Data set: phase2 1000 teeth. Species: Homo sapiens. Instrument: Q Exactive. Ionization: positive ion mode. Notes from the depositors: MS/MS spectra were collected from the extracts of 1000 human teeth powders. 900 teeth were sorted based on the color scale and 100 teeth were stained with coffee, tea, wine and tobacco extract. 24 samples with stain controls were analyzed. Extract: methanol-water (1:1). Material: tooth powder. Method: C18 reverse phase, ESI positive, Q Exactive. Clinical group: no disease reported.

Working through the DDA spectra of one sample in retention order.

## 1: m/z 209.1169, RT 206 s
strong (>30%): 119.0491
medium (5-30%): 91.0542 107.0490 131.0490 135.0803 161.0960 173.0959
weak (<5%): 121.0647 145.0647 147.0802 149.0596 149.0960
Ion formula C12H17O3+; adduct and structure open. Estimated probability 1.00.
Assigned peaks: 91.0542 C7H7+; 107.0490 C7H7O+; 119.0491 C8H7O+ (loss of C4H10O2); 131.0490 C9H7O+ (loss of C3H10O2); 135.0803 C9H11O+ (loss of C3H6O2); 145.0647 C10H9O+ (loss of C2H8O2); 149.0596 C9H9O2+ (loss of C3H8O); 161.0960 C11H13O+ (loss of CH4O2); 173.0959 C12H13O+ (loss of 2 H2O)

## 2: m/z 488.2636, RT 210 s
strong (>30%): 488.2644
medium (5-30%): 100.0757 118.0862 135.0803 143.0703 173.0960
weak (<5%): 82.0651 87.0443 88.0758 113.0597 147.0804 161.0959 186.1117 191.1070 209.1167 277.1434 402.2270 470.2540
Ion formula C27H38NO7+; adduct and structure open. Estimated probability 0.97.
Assigned peaks: 100.0757 C5H10NO+; 113.0597 C6H9O2+; 118.0862 C5H12NO2+; 135.0803 C9H11O+; 143.0703 C7H11O3+; 173.0960 C12H13O+; 191.1070 C12H15O2+; 209.1167 C12H17O3+; 470.2540 C27H36NO6+ (loss of H2O); 488.2644 C27H38NO7+ precursor

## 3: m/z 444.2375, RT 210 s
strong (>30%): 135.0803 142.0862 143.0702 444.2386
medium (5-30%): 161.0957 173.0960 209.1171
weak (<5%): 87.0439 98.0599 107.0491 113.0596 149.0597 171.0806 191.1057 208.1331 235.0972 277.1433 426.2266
Ion formula C25H34NO6+; adduct and structure open. Estimated probability 0.99.
Assigned peaks: 113.0596 C6H9O2+; 135.0803 C9H11O+; 142.0862 C7H12NO2+; 143.0702 C7H11O3+; 161.0957 C11H13O+; 173.0960 C12H13O+; 191.1057 C12H15O2+; 209.1171 C12H17O3+; 426.2266 C25H32NO5+ (loss of H2O); 444.2386 C25H34NO6+ precursor

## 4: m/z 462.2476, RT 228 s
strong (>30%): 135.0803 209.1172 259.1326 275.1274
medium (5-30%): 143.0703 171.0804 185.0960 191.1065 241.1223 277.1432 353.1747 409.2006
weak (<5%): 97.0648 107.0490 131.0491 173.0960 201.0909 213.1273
Likely formula C25H32O7 ([M+NH4]+, ion C25H36NO7+). Class: Benzene and substituted derivatives. Estimated probability 0.95.
Assigned peaks: 107.0490 C7H7O+; 135.0803 C9H11O+; 143.0703 C7H11O3+; 171.0804 C12H11O+; 173.0960 C12H13O+; 185.0960 C13H13O+; 191.1065 C12H15O2+; 201.0909 C13H13O2+; 209.1172 C12H17O3+; 241.1223 C16H17O2+; 259.1326 C16H19O3+; 275.1274 C16H19O4+; 277.1432 C16H21O4+; 353.1747 C22H25O4+; 409.2006 C25H29O5+ (loss of 2 H2O + NH3)

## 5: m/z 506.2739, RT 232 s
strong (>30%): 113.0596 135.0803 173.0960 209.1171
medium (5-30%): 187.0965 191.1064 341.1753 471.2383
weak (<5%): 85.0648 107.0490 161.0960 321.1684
Likely formula C27H36O8 ([M+NH4]+, ion C27H40NO8+). Estimated probability 0.99.
Assigned peaks: 113.0596 C6H9O2+; 135.0803 C9H11O+; 173.0960 C12H13O+; 187.0965 C9H15O4+; 191.1064 C12H15O2+; 209.1171 C12H17O3+; 341.1753 C21H25O4+; 471.2383 C27H35O7+ (loss of H2O + NH3)

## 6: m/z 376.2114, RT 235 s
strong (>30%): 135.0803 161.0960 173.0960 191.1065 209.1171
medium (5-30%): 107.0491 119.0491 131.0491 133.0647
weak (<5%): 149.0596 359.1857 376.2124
Level 2: Bisphenol A (2,3-dihydroxypropyl) glycidyl ether | C21H26O5 | [M+NH4]+ | c1cc(C(C)(C)c2ccc(OCC(O)CO)cc2)ccc1OCC1CO1.
Assigned peaks: 133.0647 C9H9O+; 135.0803 C9H11O+; 161.0960 C11H13O+; 173.0960 C12H13O+; 191.1065 C12H15O2+ from *C(C)(C)c1ccc(OCC2CO2)cc1; 209.1171 C12H17O3+ from *C(C)(C)c1ccc(OCC(O)CO)cc1; 376.2124 C21H30NO5+ precursor

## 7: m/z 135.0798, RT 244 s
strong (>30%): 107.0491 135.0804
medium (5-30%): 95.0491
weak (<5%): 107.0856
Ion formula C9H11O+; adduct and structure open. Class: Phenol ethers. Estimated probability 1.00.
Assigned peaks: 95.0491 C6H7O+ (loss of C3H4); 107.0491 C7H7O+ (loss of C2H4); 135.0804 C9H11O+ precursor

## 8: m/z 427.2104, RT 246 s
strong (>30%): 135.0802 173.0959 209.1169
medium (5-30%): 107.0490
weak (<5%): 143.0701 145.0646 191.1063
Ion formula C25H31O6+; adduct and structure open. Estimated probability 0.98.
Assigned peaks: 107.0490 C7H7O+; 135.0802 C9H11O+; 173.0959 C12H13O+; 209.1169 C12H17O3+

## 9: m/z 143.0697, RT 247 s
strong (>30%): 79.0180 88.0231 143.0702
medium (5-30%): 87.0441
Ion formula C7H11O3+; adduct and structure open. Estimated probability 0.98.
Candidates for C7H10O3 [M+H]+, with the chance of each: Glycidyl methacrylate, C=C(C)C(=O)OCC1CO1: 0.15; Diallyl carbonate, C=CCOC(=O)OCC=C: 0.04; not listed: 0.81
Assigned peaks: 79.0180 C5H3O+ (loss of C2H8O2); 87.0441 C4H7O2+ (loss of C3H4O); 143.0702 C7H11O3+ precursor

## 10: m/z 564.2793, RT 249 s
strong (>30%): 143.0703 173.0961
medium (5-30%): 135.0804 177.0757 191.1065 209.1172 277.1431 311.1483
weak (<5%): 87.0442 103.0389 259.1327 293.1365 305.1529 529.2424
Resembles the [M+NH4]+ spectrum of {(Propane-2,2-diyl)bis[(4,1-phenylene)oxy]-2-hydroxypropane-3,1-diyl} bis(2-methylprop-2-enoate) (C=C(C)C(=O)OCC(O)COc1ccc(C(C)(C)c2ccc(OCC(O)COC(=O)C(=C)C)cc2)cc1, m/z 530.2748); the precursor differs by +H2O2. Ion C29H42NO10+, neutral C29H38O10. The formula is firmer than the structure.
Assigned peaks: 87.0442 C4H7O2+; 103.0389 C4H7O3+; 135.0804 C9H11O+; 143.0703 C7H11O3+; 173.0961 C12H13O+; 177.0757 C7H13O5+; 191.1065 C12H15O2+; 209.1172 C12H17O3+; 259.1327 C16H19O3+; 277.1431 C16H21O4+; 305.1529 C21H21O2+; 311.1483 C16H23O6+; 529.2424 C29H37O9+ (loss of H2O + NH3)

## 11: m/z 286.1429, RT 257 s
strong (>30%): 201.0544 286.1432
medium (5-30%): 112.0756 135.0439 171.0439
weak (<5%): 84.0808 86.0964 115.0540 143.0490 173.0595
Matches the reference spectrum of Piperine. Formula C17H19NO3, ion [M+H]+, structure O=C(C=CC=Cc1ccc2c(c1)OCO2)N1CCCCC1.
Assigned peaks: 84.0808 C5H10N+ tetrahydropyridinium (piperidine type); 86.0964 C5H12N+ from *N1CCCCC1; 112.0756 C6H10NO+ from *C(=O)N1CCCCC1; 115.0540 C9H7+; 135.0439 C8H7O2+; 143.0490 C10H7O+; 171.0439 C11H7O2+; 173.0595 C11H9O2+ from *C=CC=Cc1ccc2c(c1)OCO2; 201.0544 C12H9O3+ from *C(=O)C=CC=Cc1ccc2c(c1)OCO2; 286.1432 C17H20NO3+ precursor

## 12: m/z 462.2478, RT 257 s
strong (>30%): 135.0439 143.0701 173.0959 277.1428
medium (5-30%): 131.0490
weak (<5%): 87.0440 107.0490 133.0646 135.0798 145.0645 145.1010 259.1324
Likely formula C25H32O7 ([M+NH4]+, ion C25H36NO7+). Estimated probability 0.99.
Candidates for C25H32O7 [M+NH4]+, with the chance of each: C=C(C)C(=O)OCC(O)COc1ccc(C(C)(C)c2ccc(OCC(O)CO)cc2)cc1 (in silico): 0.22; not listed: 0.78
Assigned peaks: 131.0490 C9H7O+; 135.0439 C8H7O2+; 143.0701 C7H11O3+; 173.0959 C12H13O+; 277.1428 C16H21O4+

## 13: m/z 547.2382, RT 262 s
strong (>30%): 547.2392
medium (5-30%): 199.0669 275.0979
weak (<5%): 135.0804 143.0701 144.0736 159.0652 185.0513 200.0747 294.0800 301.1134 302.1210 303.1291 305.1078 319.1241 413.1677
No annotation.

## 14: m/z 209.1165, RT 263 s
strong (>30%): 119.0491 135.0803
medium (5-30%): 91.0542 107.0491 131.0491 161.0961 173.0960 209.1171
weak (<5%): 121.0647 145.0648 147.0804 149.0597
Ion formula C12H17O3+; adduct and structure open. Estimated probability 1.00.
Assigned peaks: 91.0542 C7H7+; 107.0491 C7H7O+; 119.0491 C8H7O+ (loss of C4H10O2); 131.0491 C9H7O+ (loss of C3H10O2); 135.0803 C9H11O+ (loss of C3H6O2); 145.0648 C10H9O+ (loss of C2H8O2); 149.0597 C9H9O2+ (loss of C3H8O); 161.0961 C11H13O+ (loss of CH4O2); 173.0960 C12H13O+ (loss of 2 H2O); 209.1171 C12H17O3+ precursor

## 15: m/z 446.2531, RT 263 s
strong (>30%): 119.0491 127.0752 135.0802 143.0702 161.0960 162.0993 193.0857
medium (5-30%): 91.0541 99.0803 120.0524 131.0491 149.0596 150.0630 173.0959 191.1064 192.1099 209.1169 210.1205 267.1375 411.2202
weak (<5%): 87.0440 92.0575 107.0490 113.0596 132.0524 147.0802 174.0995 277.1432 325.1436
Likely formula C25H32O6 ([M+NH4]+, ion C25H36NO6+). Estimated probability 1.00.
Candidates for C25H32O6 [M+NH4]+, with the chance of each: C=C(C)C(=O)OCC(O)COc1ccc(C(C)(C)c2ccc(OCC(C)O)cc2)cc1 (in silico): 0.07; C=C(C)C(=O)OCC(O)COc1ccc(C(C)(C)c2ccc(OCOCC)cc2)cc1: 0.05; not listed: 0.88
Assigned peaks: 87.0440 C4H7O2+; 91.0541 C7H7+; 99.0803 C6H11O+; 107.0490 C7H7O+; 119.0491 C8H7O+; 127.0752 C7H11O2+; 131.0491 C9H7O+; 135.0802 C9H11O+; 143.0702 C7H11O3+; 149.0596 C9H9O2+; 161.0960 C11H13O+; 173.0959 C12H13O+; 191.1064 C12H15O2+; 193.0857 C11H13O3+; 209.1169 C12H17O3+; 267.1375 C18H19O2+

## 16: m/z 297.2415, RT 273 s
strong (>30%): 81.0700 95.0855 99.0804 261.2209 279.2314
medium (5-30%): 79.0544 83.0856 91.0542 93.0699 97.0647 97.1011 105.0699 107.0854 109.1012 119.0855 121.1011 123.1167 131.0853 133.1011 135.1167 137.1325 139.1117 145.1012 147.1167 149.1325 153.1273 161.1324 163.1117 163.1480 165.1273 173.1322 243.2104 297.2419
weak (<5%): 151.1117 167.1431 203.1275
Ion formula C18H33O3+; adduct and structure open. Estimated probability 1.00.
Assigned peaks: 79.0544 C6H7+; 81.0700 C6H9+; 83.0856 C6H11+; 91.0542 C7H7+; 93.0699 C7H9+; 95.0855 C7H11+; 97.0647 C6H9O+; 97.1011 C7H13+; 99.0804 C6H11O+; 105.0699 C8H9+; 107.0854 C8H11+; 109.1012 C8H13+; 119.0855 C9H11+; 121.1011 C9H13+; 123.1167 C9H15+; 131.0853 C10H11+; 133.1011 C10H13+; 135.1167 C10H15+; 137.1325 C10H17+; 139.1117 C9H15O+; 145.1012 C11H13+; 147.1167 C11H15+; 149.1325 C11H17+; 151.1117 C10H15O+; 153.1273 C10H17O+; 161.1324 C12H17+; 163.1117 C11H15O+; 163.1480 C12H19+; 165.1273 C11H17O+; 167.1431 C11H19O+; 243.2104 C18H27+ (loss of 3 H2O); 261.2209 C18H29O+ (loss of 2 H2O); 279.2314 C18H31O2+ (loss of H2O); 297.2419 C18H33O3+ precursor

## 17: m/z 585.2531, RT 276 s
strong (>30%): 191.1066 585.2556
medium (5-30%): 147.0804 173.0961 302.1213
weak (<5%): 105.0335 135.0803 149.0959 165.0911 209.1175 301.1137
No confident match or formula.

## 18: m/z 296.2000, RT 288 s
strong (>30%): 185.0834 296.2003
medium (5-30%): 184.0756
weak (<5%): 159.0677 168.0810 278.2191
Ion formula C20H26NO+; adduct and structure open. Estimated probability 1.00.
Assigned peaks: 184.0756 C12H10NO+; 185.0834 C12H11NO+•; 296.2003 C20H26NO+ precursor
